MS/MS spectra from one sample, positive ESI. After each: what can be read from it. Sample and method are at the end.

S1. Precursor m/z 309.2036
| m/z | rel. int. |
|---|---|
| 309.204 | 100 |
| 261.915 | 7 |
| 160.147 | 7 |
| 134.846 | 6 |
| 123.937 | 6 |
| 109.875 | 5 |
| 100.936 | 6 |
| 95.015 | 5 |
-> No confident match or formula. RT = 280 s

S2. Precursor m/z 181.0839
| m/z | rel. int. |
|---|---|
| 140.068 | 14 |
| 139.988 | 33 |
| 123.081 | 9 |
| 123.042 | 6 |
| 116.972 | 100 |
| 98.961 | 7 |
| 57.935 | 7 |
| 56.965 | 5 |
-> No confident match or formula. RT = 448 s

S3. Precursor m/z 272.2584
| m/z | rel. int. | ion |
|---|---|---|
| 272.259 | 15 | C16H34NO2+ precursor |
| 255.232 | 17 | C16H31O2+ loss of NH3 |
| 254.248 | 7 | C16H32NO+ loss of H2O |
| 95.086 | 5 | C7H11+ |
| 71.086 | 5 | C5H11+ |
| 62.061 | 100 | C2H8NO+ |
| 57.070 | 10 | C4H9+ |
-> Level 3: NAE 14:0 | C16H33NO2 | [M+H]+. RT = 387 s

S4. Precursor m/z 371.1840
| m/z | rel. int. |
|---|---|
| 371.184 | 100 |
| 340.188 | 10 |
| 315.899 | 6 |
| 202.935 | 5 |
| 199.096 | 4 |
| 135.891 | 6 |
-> Not annotated. RT = 220 s

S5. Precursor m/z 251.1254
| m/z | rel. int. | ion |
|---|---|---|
| 251.125 | 100 | C12H20NaO4+ precursor |
| 193.084 | 84 | C9H14NaO3+ loss of C3H6O |
| 123.081 | 6 | C8H11O+ |
| 69.981 | 5 |  |
-> Composition C12H20NaO4+; not identified further. (p = 0.97). RT = 488 s

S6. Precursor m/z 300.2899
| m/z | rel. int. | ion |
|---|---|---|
| 300.290 | 11 | C18H38NO2+ precursor |
| 283.263 | 10 | C18H35O2+ loss of NH3 |
| 71.086 | 6 | C5H11+ |
| 62.061 | 100 | C2H8NO+ |
| 57.070 | 7 | C4H9+ |
-> Palmitoylethanolamide, C18H37NO2, [M+H]+, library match (level 2). SMILES CCCCCCCCCCCCCCCC(=O)NCCO The spectrum does not place double bonds or branches. Compound class: Organic acids and derivatives / Carboximidic acids and derivatives. RT = 432 s

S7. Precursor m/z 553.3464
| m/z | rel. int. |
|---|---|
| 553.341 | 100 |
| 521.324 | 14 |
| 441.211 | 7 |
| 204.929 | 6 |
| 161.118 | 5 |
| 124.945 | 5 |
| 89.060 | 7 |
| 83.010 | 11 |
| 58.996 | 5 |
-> No annotation. RT = 438 s

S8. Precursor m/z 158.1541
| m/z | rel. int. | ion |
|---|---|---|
| 158.154 | 100 | C9H20NO+ precursor |
| 125.003 | 2 |  |
| 102.091 | 39 | C5H12NO+ loss of C4H8 |
| 90.977 | 2 |  |
| 57.070 | 11 | C4H9+ |
-> C9H20NO+; most likely C9H19NO as [M+H]+. No structure assigned. (p = 0.97). RT = 274 s

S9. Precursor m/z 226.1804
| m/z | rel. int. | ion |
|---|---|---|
| 226.180 | 100 | C13H24NO2+ precursor |
| 180.175 | 74 | C12H22N+ loss of CH2O2 |
| 163.148 | 33 | C12H19+ loss of CH5NO2 |
| 121.101 | 16 | C9H13+ |
| 107.086 | 21 | C8H11+ |
| 97.101 | 21 | C7H13+ |
| 95.086 | 26 | C7H11+ |
| 90.977 | 27 |  |
| 83.086 | 34 | C6H11+ |
| 81.070 | 29 | C6H9+ |
-> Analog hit: FA 13:1;O2 | [M+H-H2O]+ | delta -0.9840 | +HN -O. Ion formula C13H24NO2+. Reads as O replaced by NH (such as acid to amide). The scaffold is a hypothesis. RT = 259 s

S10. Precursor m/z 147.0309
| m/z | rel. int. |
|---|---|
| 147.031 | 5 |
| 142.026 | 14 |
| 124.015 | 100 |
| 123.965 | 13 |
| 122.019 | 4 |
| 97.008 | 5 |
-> No confident match or formula. RT = 404 s

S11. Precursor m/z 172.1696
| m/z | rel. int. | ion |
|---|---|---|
| 172.170 | 96 | C10H22NO+ precursor |
| 150.014 | 64 |  |
| 148.977 | 20 |  |
| 132.004 | 11 |  |
| 125.961 | 8 |  |
| 122.019 | 36 |  |
| 89.071 | 8 |  |
| 71.086 | 34 | C5H11+ |
| 60.045 | 100 | C2H6NO+ |
| 57.070 | 28 | C4H9+ |
-> C10H22NO+; most likely C10H21NO as [M+H]+. No structure assigned. (p = 0.97). RT = 278 s.
Candidates for C10H21NO [M+H]+, with the chance of each: N-octan-3-ylacetamide, CCCCCC(CC)NC(C)=O, p=10%; none of these, p=90%

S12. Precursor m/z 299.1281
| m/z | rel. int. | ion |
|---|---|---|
| 299.127 | 7 | C18H19O4+ precursor |
| 281.117 | 12 | C18H17O3+ loss of H2O |
| 263.107 | 19 | C18H15O2+ loss of 2 H2O |
| 245.096 | 8 | C18H13O+ loss of 3 H2O |
| 235.112 | 7 | C17H15O+ loss of CH2O2 + H2O |
| 159.081 | 5 | C11H11O+ |
| 149.060 | 6 | C9H9O2+ |
| 145.065 | 8 | C10H9O+ |
| 133.065 | 100 | C9H9O+ |
| 107.049 | 79 | C7H7O+ (piece *Cc1cccc(O)c1) |
-> Level 2: Enterolactone | C18H18O4 | [M+H]+ | O=C1OCC(Cc2cccc(O)c2)C1Cc1cccc(O)c1. Compound class: Lignans, neolignans and related compounds > Furanoid lignans. RT = 250 s

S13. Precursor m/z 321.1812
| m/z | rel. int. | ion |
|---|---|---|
| 303.170 | 28 | C17H23N2O3+ loss of H2O |
| 275.176 | 30 | C16H23N2O2+ loss of CH2O2 |
| 196.097 | 26 | C10H14NO3+ |
| 178.086 | 53 | C10H12NO2+ |
| 168.102 | 100 | C9H14NO2+ |
| 150.091 | 69 | C9H12NO+ |
| 136.076 | 19 | C8H10NO+ |
| 126.091 | 44 | C7H12NO+ |
| 108.081 | 52 | C7H10N+ |
| 83.086 | 19 | C6H11+ |
-> C17H25N2O4+; most likely C17H24N2O4 as [M+H]+. No structure assigned. (p = 0.92). RT = 219 s

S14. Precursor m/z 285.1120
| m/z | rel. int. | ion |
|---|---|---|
| 285.112 | 33 | C17H17O4+ precursor |
| 267.102 | 100 | C17H15O3+ loss of H2O |
| 249.091 | 53 | C17H13O2+ loss of 2 H2O |
| 239.106 | 20 | C16H15O2+ loss of CH2O2 |
| 225.091 | 91 | C15H13O2+ loss of C2H4O2 |
| 221.097 | 30 | C16H13O+ loss of CH2O2 + H2O |
| 210.068 | 15 | C14H10O2+• |
| 207.081 | 19 | C15H11O+ loss of C2H6O3 |
| 138.103 | 32 |  |
| 107.049 | 40 | C7H7O+ |
-> Composition C17H17O4+; not identified further. (p = 1.00). RT = 194 s

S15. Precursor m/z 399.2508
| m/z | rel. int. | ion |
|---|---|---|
| 299.163 | 30 |  |
| 199.073 | 100 | C6H16O5P+ |
| 194.935 | 10 |  |
| 143.010 | 14 | C2H8O5P+ |
| 101.096 | 48 | C6H13O+ (piece *CCOCCCC) |
| 98.984 | 18 | H4O4P+ |
| 83.086 | 35 | C6H11+ |
| 64.978 | 9 |  |
| 57.070 | 67 | C4H9+ (piece *CCCC) |
| 55.055 | 27 | C4H7+ |
-> C18H39O7P, seen as [M+H]+; assigned to Tri(butoxyethyl)phosphate, CCCCOCCOP(=O)(OCCOCCCC)OCCOCCCC. Likely class: Organic phosphoric acids and derivatives. (p = 0.97). RT = 389 s.
Candidates for C18H39O7P [M+H]+, with the chance of each: Tri(butoxyethyl)phosphate, CCCCOCCOP(=O)(OCCOCCCC)OCCOCCCC, p=97%; none of these, p=3%

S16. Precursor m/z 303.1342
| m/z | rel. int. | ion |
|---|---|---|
| 303.134 | 17 | C16H19N2O4+ precursor |
| 286.125 | 11 |  |
| 285.124 | 79 | C16H17N2O3+ loss of H2O |
| 258.132 | 9 |  |
| 257.129 | 100 | C15H17N2O2+ loss of CH2O2 |
| 243.113 | 22 | C14H15N2O2+ loss of C2H4O2 |
| 229.134 | 16 | C14H17N2O+ loss of C2H2O3 |
-> C16H19N2O4+; most likely C16H18N2O4 as [M+H]+. No structure assigned. (p = 0.96). RT = 215 s.
Candidates for C16H18N2O4 [M+H]+, with the chance of each: C=CC1=C(C)C(=CC2=C(C)C(CCC(=O)O)C(=O)N2)NC1=O, p=38%; C=CC1=C(C)C(=O)NC1=CC1=C(C)C(CCC(=O)O)C(=O)N1, p=35%; none of these, p=27%

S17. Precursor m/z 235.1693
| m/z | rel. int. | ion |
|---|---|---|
| 235.169 | 100 | C15H23O2+ precursor |
| 197.053 | 4 |  |
| 195.797 | 4 |  |
| 189.164 | 7 | C14H21+ loss of CH2O2 |
| 179.107 | 21 | C11H15O2+ loss of C4H8 |
| 147.117 | 3 | C11H15+ loss of C4H8O2 |
| 109.101 | 5 | C8H13+ |
| 95.086 | 5 | C7H11+ |
| 84.960 | 4 |  |
| 57.070 | 20 | C4H9+ |
-> Composition C15H23O2+; not identified further. (p = 1.00). RT = 373 s

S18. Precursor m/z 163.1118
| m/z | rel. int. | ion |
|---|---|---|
| 163.112 | 25 | C11H15O+ precursor |
| 135.081 | 49 | C9H11O+ loss of C2H4 |
| 113.964 | 5 |  |
| 108.053 | 4 |  |
| 107.049 | 100 | C7H7O+ loss of C4H8 |
| 105.034 | 20 | C7H5O+ loss of C4H10 |
-> Composition C11H15O+; not identified further. (p = 1.00). RT = 258 s

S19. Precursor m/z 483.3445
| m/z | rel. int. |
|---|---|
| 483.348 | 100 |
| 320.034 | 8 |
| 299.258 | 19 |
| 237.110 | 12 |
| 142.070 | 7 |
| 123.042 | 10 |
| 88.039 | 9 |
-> Unknown. RT = 345 s

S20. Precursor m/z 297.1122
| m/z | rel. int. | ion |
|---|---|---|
| 297.111 | 26 | C18H17O4+ precursor |
| 279.102 | 10 | C18H15O3+ loss of H2O |
| 275.058 | 9 |  |
| 165.055 | 12 | C9H9O3+ |
| 149.060 | 10 | C9H9O2+ |
| 133.065 | 100 | C9H9O+ |
| 107.049 | 6 | C7H7O+ |
-> Composition C18H17O4+; not identified further. (p = 1.00). RT = 213 s

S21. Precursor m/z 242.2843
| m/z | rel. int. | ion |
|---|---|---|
| 242.284 | 100 | C16H36N+ precursor |
| 158.028 | 4 |  |
| 130.159 | 9 | C8H20N+ |
| 102.882 | 4 |  |
| 71.086 | 25 | C5H11+ |
| 69.970 | 4 |  |
| 59.076 | 3 |  |
| 57.070 | 15 | C4H9+ |
| 51.024 | 3 |  |
-> Composition C16H36N+; not identified further. Likely class: Organonitrogen compounds. (p = 1.00). RT = 323 s

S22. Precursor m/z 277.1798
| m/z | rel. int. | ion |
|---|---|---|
| 277.180 | 6 | C17H25O3+ precursor |
| 231.174 | 5 | C16H23O+ loss of CH2O2 |
| 203.179 | 5 | C15H23+ loss of C2H2O3 |
| 161.096 | 5 | C11H13O+ |
| 138.063 | 4 |  |
| 137.060 | 100 | C8H9O2+ |
| 111.044 | 12 | C6H7O2+ |
| 109.065 | 6 | C7H9O+ |
| 95.086 | 5 | C7H11+ |
| 81.070 | 13 | C6H9+ |
-> Composition C17H25O3+; not identified further. (p = 1.00). RT = 345 s

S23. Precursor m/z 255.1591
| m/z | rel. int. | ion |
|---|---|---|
| 255.159 | 8 | C14H23O4+ precursor |
| 195.138 | 100 | C12H19O2+ loss of C2H4O2 |
| 167.143 | 9 | C11H19O+ loss of C3H4O3 |
| 151.148 | 12 | C11H19+ |
| 149.133 | 10 | C11H17+ |
| 139.075 | 14 | C8H11O2+ |
| 137.096 | 7 | C9H13O+ |
| 109.101 | 16 | C8H13+ |
| 95.086 | 6 | C7H11+ |
| 57.070 | 9 | C4H9+ |
-> C14H23O4+; most likely C14H22O4 as [M+H]+. No structure assigned. (p = 0.91). RT = 283 s

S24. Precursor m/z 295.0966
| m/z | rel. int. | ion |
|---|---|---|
| 295.094 | 8 | C18H15O4+ precursor |
| 250.094 | 10 |  |
| 249.091 | 100 | C17H13O2+ loss of CH2O2 |
| 231.081 | 15 | C17H11O+ loss of CH2O2 + H2O |
| 221.096 | 16 | C16H13O+ loss of C2H2O3 |
-> Composition C18H15O4+; not identified further. (p = 1.00). RT = 197 s

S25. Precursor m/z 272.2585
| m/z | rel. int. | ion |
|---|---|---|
| 272.259 | 44 | C16H34NO2+ precursor |
| 255.251 | 7 |  |
| 254.248 | 100 | C16H32NO+ loss of H2O |
| 100.076 | 19 | C5H10NO+ |
| 86.060 | 6 | C4H8NO+ |
-> C16H34NO2+; most likely C16H33NO2 as [M+H]+. No structure assigned. (p = 0.81). RT = 310 s.
Candidates for C16H33NO2 [M+H]+, with the chance of each: CCCCCCCCCCCCN1CCOC(O)C1 (in silico), p=11%; none of these, p=89%

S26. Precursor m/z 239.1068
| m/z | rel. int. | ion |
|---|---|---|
| 239.107 | 17 | C16H15O2+ precursor |
| 145.065 | 41 | C10H9O+ loss of C6H6O |
| 107.049 | 100 | C7H7O+ |
-> C16H15O2+; most likely C16H14O2 as [M+H]+. No structure assigned. (p = 0.70). RT = 226 s

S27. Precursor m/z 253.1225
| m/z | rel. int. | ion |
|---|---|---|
| 253.123 | 11 | C17H17O2+ precursor |
| 249.044 | 11 |  |
| 159.081 | 7 | C11H11O+ loss of C6H6O |
| 145.065 | 13 | C10H9O+ |
| 133.065 | 29 | C9H9O+ |
| 121.065 | 4 | C8H9O+ |
| 107.049 | 100 | C7H7O+ |
-> Composition C17H17O2+; not identified further. (p = 1.00). RT = 253 s.
Candidates for C17H16O2 [M+H]+, with the chance of each: 2,2'-spirobi[1,3-dihydroindene]-5,5'-diol, Oc1ccc2c(c1)CC1(C2)Cc2ccc(O)cc2C1, p=5%; 1,5-bis(4-hydroxyphenyl)-1,4-pentadiene, Oc1ccc(C=CCC=Cc2ccc(O)cc2)cc1, p=4%; Oc1ccc(CC2CC=Cc3cc(O)ccc32)cc1, p=3%; none of these, p=88%

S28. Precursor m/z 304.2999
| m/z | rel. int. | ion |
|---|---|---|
| 304.300 | 100 | C21H38N+ precursor |
| 226.049 | 4 |  |
| 212.237 | 33 | C14H30N+ loss of C7H8 |
| 91.054 | 50 | C7H7+ |
| 90.977 | 4 |  |
| 80.881 | 4 |  |
| 58.066 | 19 | C3H8N+ |
-> Benzododecinium, CCCCCCCCCCCC[N+](C)(C)Cc1ccccc1 or a close isomer (C21H38N, [M]+). Likely class: Benzene and substituted derivatives. (p = 0.96). RT = 377 s.
Candidates for C21H38N [M]+, with the chance of each: Benzododecinium, CCCCCCCCCCCC[N+](C)(C)Cc1ccccc1, p=96%; none of these, p=4%

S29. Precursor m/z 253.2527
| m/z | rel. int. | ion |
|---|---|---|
| 253.252 | 31 | C17H33O+ precursor |
| 141.128 | 67 | C9H17O+ |
| 123.117 | 38 | C9H15+ |
| 109.101 | 35 | C8H13+ |
| 97.101 | 18 | C7H13+ |
| 95.086 | 29 | C7H11+ |
| 81.070 | 60 | C6H9+ |
| 71.086 | 100 | C5H11+ |
| 67.055 | 32 | C5H7+ |
| 57.070 | 89 | C4H9+ |
-> Composition C17H33O+; not identified further. Likely class: Fatty Acyls. (p = 1.00). RT = 426 s

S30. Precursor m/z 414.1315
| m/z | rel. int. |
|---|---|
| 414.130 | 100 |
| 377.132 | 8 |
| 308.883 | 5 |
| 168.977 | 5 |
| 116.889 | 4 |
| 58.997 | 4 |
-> Not annotated. RT = 218 s

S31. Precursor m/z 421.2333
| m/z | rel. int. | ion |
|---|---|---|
| 421.232 | 100 | C18H39NaO7P+ precursor |
| 321.144 | 39 | C12H27NaO6P+ |
| 293.795 | 5 |  |
| 264.856 | 5 |  |
| 221.055 | 14 | C6H15NaO5P+ |
| 203.043 | 9 |  |
| 179.074 | 4 |  |
| 146.982 | 44 | C2H5NaO4P+ |
| 109.102 | 4 | C8H13+ |
| 89.884 | 5 |  |
-> C18H39NaO7P+; most likely C18H39O7P as [M+Na]+. No structure assigned. Likely class: Organic phosphoric acids and derivatives. (p = 0.99). RT = 388 s.
Candidates for C18H39O7P [M+Na]+, with the chance of each: Tri(butoxyethyl)phosphate, CCCCOCCOP(=O)(OCCOCCCC)OCCOCCCC, p=17%; none of these, p=83%

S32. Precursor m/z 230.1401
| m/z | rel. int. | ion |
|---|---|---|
| 230.141 | 100 | C12H16N5+ precursor |
| 148.087 | 13 | C8H10N3+ loss of C4H6N2 |
| 124.087 | 9 | C6H10N3+ |
-> Composition C12H16N5+; not identified further. (p = 0.91). RT = 461 s

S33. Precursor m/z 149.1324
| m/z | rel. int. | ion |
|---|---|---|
| 149.133 | 100 | C11H17+ precursor |
| 121.101 | 32 | C9H13+ loss of C2H4 |
| 121.029 | 8 |  |
| 107.086 | 46 | C8H11+ loss of C3H6 |
| 93.070 | 60 | C7H9+ loss of C4H8 |
| 91.054 | 7 | C7H7+ loss of C4H10 |
| 81.070 | 18 | C6H9+ loss of C5H8 |
| 80.948 | 5 |  |
| 79.054 | 8 | C6H7+ loss of C5H10 |
| 69.070 | 11 | C5H9+ loss of C6H8 |
-> Composition C11H17+; not identified further. (p = 1.00). RT = 482 s

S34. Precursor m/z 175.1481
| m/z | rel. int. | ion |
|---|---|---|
| 175.148 | 100 | C13H19+ precursor |
| 147.117 | 19 | C11H15+ loss of C2H4 |
| 133.101 | 20 | C10H13+ loss of C3H6 |
| 129.842 | 8 |  |
| 119.086 | 30 | C9H11+ loss of C4H8 |
| 105.070 | 18 | C8H9+ loss of C5H10 |
| 95.086 | 9 | C7H11+ loss of C6H8 |
| 93.070 | 8 | C7H9+ loss of C6H10 |
| 91.054 | 12 | C7H7+ loss of C6H12 |
| 81.070 | 12 | C6H9+ loss of C7H10 |
-> Composition C13H19+; not identified further. (p = 1.00). RT = 283 s.
Candidates for C13H20O [M+H-H2O]+, with the chance of each: 2,5,5-trimethyl-1,3,6,7-tetrahydronaphthalen-2-ol, CC1(O)CC=C2C(=CCCC2(C)C)C1, p=12%; CC1=CC2=CC(O)CC(C)(C)C2CC1 (in silico), p=3%; none of these, p=85%

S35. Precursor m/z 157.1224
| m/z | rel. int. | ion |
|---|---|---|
| 139.112 | 16 | C9H15O+ loss of H2O |
| 135.038 | 18 |  |
| 133.975 | 12 |  |
| 115.964 | 18 |  |
| 111.117 | 24 | C8H15+ loss of CH2O2 |
| 97.101 | 54 | C7H13+ loss of C2H4O2 |
| 72.081 | 17 |  |
| 69.070 | 100 | C5H9+ loss of C4H8O2 |
| 56.965 | 89 |  |
| 55.055 | 20 | C4H7+ |
-> C9H17O2+; most likely C9H16O2 as [M+H]+. No structure assigned. Likely class: Lactones. (p = 0.95). RT = 215 s.
Candidates for C9H16O2 [M+H]+, with the chance of each: Delta-nonalactone, CCCCC1CCCC(=O)O1, p=37%; 3-Methyl-4-octanolide, CCCCC1OC(=O)CC1C, p=13%; -Nonanolactone, CCCCCC1CCC(=O)O1, p=9%; 4-hexyloxetan-2-one, CCCCCCC1CC(=O)O1, p=6%; 4-methyl-4-pentyloxetan-2-one, CCCCCC1(C)CC(=O)O1, p=4%; none of these, p=31%

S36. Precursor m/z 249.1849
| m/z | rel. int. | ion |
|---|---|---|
| 249.186 | 14 | C16H25O2+ precursor |
| 231.174 | 19 | C16H23O+ loss of H2O |
| 203.179 | 16 | C15H23+ loss of CH2O2 |
| 161.096 | 16 | C11H13O+ loss of C5H12O |
| 147.117 | 13 | C11H15+ |
| 137.060 | 100 | C8H9O2+ |
| 121.101 | 11 | C9H13+ |
| 111.044 | 18 | C6H7O2+ |
| 95.086 | 10 | C7H11+ |
| 81.070 | 18 | C6H9+ |
-> Composition C16H25O2+; not identified further. (p = 0.99). RT = 299 s

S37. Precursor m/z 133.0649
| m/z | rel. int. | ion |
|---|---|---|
| 133.065 | 100 | C9H9O+ precursor |
| 131.085 | 3 |  |
| 122.019 | 12 |  |
| 105.070 | 59 | C8H9+ loss of CO |
| 103.054 | 3 | C8H7+ loss of CH2O |
| 99.003 | 5 |  |
| 91.055 | 4 | C7H7+ loss of C2H2O |
| 79.055 | 4 | C6H7+ loss of C3H2O |
-> Composition C9H9O+; not identified further. (p = 1.00). RT = 250 s

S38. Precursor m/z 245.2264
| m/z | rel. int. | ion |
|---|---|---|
| 245.226 | 100 | C18H29+ precursor |
| 189.164 | 20 | C14H21+ loss of C4H8 |
| 175.148 | 28 | C13H19+ loss of C5H10 |
| 149.132 | 36 | C11H17+ loss of C7H12 |
| 135.117 | 23 | C10H15+ |
| 123.117 | 22 | C9H15+ |
| 121.101 | 21 | C9H13+ |
| 107.085 | 17 | C8H11+ |
| 95.085 | 19 | C7H11+ |
| 81.070 | 17 | C6H9+ |
-> Composition C18H29+; not identified further. (p = 1.00). RT = 482 s

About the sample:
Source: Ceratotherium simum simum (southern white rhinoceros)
Acquired on: Q Exactive
Preparation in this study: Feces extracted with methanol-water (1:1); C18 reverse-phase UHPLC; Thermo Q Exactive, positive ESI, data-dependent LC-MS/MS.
This injection: sex: male; material: feces; health: healthy; method: C18 reverse phase, positive ESI, Q Exactive; extract: methanol-water (1:1)
Study: SD Zoo - Rhino fecal samples 2019
